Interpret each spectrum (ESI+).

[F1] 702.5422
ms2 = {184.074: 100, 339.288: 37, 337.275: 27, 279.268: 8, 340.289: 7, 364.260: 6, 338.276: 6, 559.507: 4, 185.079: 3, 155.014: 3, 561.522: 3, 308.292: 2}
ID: The ion is C39H77NO7P+. Likely class: Glycerophospholipids. Retention time: 8.5 min.

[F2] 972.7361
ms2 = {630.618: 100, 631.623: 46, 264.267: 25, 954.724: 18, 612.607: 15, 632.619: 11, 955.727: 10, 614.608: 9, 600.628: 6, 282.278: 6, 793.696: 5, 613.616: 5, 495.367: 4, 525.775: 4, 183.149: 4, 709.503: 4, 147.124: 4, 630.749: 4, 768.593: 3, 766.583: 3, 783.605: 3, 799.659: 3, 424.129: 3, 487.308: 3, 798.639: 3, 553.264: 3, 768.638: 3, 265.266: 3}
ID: Likely formula C54H101NO13 ([M+H]+, ion C54H102NO13+). Likely class: Sphingolipids. Retention time: 8.3 min.

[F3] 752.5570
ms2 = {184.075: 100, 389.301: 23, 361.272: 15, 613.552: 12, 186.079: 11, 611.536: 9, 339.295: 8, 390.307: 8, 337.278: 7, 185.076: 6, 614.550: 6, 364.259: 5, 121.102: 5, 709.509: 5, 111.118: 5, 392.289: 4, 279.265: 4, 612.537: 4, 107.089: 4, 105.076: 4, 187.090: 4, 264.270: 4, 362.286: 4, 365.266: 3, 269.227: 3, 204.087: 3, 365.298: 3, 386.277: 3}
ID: The ion is C43H79NO7P+. Likely class: Glycerophospholipids. Retention time: 8.1 min.

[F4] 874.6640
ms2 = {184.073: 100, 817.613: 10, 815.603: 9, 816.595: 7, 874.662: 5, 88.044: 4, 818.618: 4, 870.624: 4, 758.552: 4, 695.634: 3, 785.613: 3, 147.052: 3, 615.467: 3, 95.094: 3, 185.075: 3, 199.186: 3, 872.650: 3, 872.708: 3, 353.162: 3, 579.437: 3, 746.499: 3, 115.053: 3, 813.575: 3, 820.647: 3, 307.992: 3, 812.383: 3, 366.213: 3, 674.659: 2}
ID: ether phosphatidylcholine; PC O-44:7; C52H92NO7P; [M+H]+. Retention time: 8.8 min.

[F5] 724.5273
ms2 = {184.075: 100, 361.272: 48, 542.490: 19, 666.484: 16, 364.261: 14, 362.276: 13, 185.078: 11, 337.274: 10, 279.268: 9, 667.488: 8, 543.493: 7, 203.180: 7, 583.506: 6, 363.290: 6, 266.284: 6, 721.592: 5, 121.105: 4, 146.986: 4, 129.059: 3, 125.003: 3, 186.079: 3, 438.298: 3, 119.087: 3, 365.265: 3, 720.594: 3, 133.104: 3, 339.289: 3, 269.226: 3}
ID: The ion is C41H75NO7P+. Retention time: 9.5 min.

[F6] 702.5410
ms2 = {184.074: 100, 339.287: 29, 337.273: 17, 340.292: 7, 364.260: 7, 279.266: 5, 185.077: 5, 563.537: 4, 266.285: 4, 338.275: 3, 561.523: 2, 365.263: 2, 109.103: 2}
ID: The ion is C39H77NO7P+. Likely class: Glycerophospholipids. Retention time: 8.5 min.

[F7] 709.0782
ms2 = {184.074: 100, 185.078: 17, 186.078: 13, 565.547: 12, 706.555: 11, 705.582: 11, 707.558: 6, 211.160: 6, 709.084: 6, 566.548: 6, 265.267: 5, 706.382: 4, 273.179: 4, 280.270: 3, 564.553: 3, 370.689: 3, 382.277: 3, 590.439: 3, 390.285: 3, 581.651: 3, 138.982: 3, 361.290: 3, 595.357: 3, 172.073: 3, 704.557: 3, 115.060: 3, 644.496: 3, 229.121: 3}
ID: Unassigned. Retention time: 8.6 min.

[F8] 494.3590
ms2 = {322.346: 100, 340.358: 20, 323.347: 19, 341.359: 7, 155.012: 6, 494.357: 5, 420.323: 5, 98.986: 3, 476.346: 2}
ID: Lipid LPE O-20:1 (C25H52NO6P, [M+H]+), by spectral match. Class: ether lysophosphatidylethanolamine. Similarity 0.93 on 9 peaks. Retention time: 8.3 min.

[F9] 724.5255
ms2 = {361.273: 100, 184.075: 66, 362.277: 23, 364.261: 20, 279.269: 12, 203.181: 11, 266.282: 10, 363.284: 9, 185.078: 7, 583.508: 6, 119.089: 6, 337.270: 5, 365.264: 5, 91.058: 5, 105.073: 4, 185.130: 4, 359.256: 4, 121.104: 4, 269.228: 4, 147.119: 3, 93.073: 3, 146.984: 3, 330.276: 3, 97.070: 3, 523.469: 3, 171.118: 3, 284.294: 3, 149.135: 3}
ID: The ion is C41H75NO7P+. Likely class: Glycerophospholipids. Retention time: 10.0 min.

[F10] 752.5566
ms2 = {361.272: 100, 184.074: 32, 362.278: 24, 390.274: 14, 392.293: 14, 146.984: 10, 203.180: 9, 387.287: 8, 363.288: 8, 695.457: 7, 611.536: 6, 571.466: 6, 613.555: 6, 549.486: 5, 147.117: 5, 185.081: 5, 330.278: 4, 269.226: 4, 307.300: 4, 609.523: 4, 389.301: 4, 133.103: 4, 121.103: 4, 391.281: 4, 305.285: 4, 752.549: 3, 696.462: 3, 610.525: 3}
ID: The ion is C43H79NO7P+. Likely class: Glycerophospholipids. Retention time: 10.3 min.

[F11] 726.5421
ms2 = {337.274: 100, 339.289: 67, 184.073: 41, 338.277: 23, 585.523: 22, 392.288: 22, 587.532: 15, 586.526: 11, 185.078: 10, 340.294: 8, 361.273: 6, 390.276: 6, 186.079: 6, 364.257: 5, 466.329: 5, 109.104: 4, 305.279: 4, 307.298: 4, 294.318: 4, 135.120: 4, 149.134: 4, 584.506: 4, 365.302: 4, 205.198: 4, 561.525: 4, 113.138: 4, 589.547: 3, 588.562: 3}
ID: The ion is C41H77NO7P+. Retention time: 8.3 min.

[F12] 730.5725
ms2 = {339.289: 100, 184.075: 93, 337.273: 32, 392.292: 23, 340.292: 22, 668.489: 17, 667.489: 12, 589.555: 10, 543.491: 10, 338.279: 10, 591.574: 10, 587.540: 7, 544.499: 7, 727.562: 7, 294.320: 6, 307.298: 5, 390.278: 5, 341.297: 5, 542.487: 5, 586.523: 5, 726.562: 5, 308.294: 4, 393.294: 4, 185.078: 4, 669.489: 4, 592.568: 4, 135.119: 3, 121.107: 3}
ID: The ion is C41H81NO7P+. Likely class: Glycerophospholipids. Retention time: 9.0 min.

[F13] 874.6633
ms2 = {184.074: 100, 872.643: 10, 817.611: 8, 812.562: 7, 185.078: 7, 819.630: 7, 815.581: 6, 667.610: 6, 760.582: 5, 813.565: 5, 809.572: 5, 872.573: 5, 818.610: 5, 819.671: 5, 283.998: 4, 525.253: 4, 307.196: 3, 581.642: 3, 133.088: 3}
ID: Level 3: PC O-44:7 | C52H92NO7P | [M+H]+. Sum composition; the individual chains are not resolved. Retention time: 10.2 min.

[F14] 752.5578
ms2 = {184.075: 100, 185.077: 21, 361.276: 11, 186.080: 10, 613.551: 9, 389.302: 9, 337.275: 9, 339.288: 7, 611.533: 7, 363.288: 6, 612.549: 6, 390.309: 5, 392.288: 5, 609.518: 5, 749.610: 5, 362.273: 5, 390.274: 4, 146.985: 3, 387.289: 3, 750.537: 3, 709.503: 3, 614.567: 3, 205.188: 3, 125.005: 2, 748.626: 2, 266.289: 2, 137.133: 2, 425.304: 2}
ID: The ion is C43H79NO7P+. Retention time: 9.2 min.

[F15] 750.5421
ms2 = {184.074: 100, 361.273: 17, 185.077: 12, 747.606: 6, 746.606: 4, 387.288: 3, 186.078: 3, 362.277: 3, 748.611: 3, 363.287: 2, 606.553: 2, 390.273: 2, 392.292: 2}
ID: The ion is C43H77NO7P+. Likely class: Glycerophospholipids. Retention time: 9.6 min.

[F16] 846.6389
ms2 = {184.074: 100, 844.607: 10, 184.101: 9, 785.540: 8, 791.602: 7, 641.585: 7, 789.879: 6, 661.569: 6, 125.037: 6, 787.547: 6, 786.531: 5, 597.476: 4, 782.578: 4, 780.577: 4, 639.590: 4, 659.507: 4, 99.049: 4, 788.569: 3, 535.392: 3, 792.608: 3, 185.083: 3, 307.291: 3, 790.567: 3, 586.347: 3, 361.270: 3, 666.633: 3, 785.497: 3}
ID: [M+H]+ of PC O-42:7, C50H88NO7P (rule-based lipid annotation). Retention time: 10.4 min.

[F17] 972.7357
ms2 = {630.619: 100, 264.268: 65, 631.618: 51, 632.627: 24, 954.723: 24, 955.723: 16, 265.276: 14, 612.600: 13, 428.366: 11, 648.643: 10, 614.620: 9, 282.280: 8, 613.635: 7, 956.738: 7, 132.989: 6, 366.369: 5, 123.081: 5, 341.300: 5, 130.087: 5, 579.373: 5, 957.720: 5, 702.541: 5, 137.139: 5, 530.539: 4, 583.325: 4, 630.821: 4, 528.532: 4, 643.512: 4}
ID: Likely formula C54H101NO13 ([M+H]+, ion C54H102NO13+). Likely class: Sphingolipids. Retention time: 8.4 min.

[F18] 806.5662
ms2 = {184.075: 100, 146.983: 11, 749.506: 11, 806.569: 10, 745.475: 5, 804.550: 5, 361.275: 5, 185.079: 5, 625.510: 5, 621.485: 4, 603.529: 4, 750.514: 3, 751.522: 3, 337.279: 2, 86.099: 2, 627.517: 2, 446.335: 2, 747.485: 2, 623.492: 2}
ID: Likely formula C46H80NO8P ([M+H]+, ion C46H81NO8P+). Likely class: Glycerophospholipids. Retention time: 8.5 min.

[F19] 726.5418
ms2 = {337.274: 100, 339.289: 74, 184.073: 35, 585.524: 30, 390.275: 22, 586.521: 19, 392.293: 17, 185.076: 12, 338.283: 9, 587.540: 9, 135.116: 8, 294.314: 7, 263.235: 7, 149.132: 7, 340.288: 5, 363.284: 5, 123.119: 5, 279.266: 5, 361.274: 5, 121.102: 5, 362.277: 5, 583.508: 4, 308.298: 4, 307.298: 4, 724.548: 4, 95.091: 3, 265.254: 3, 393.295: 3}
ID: The ion is C41H77NO7P+. Likely class: Glycerophospholipids. Retention time: 8.2 min.

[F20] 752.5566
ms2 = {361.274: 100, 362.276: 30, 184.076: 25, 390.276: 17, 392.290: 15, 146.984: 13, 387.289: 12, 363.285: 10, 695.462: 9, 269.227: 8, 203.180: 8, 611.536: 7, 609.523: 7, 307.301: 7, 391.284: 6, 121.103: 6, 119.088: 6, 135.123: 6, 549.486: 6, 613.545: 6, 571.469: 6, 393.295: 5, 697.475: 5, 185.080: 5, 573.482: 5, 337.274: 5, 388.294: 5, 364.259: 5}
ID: The ion is C43H79NO7P+. Likely class: Glycerophospholipids. Retention time: 10.4 min.

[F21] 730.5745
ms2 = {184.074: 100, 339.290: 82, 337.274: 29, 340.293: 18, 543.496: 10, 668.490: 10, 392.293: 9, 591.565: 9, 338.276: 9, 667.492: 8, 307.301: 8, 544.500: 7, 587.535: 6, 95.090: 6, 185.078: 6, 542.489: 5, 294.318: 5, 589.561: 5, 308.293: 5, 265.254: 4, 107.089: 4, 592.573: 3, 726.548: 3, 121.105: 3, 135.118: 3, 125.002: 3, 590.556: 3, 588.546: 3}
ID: The ion is C41H81NO7P+. Likely class: Glycerophospholipids. Retention time: 9.0 min.

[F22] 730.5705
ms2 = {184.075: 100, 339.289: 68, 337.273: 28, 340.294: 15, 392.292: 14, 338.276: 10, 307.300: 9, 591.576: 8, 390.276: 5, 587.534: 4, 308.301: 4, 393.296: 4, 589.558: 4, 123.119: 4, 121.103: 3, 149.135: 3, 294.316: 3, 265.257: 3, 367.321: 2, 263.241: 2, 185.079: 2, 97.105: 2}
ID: The ion is C41H81NO7P+. Retention time: 8.5 min.

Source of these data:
Species: Homo sapiens
Acquired on: maXis
Clinical group: cystic fibrosis
Material: sputum
Extract: ethyl acetate and methanol
Method: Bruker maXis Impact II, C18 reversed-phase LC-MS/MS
Title: Longitudinal CF Sputum Samples
Tags: Cystic Fibrosis
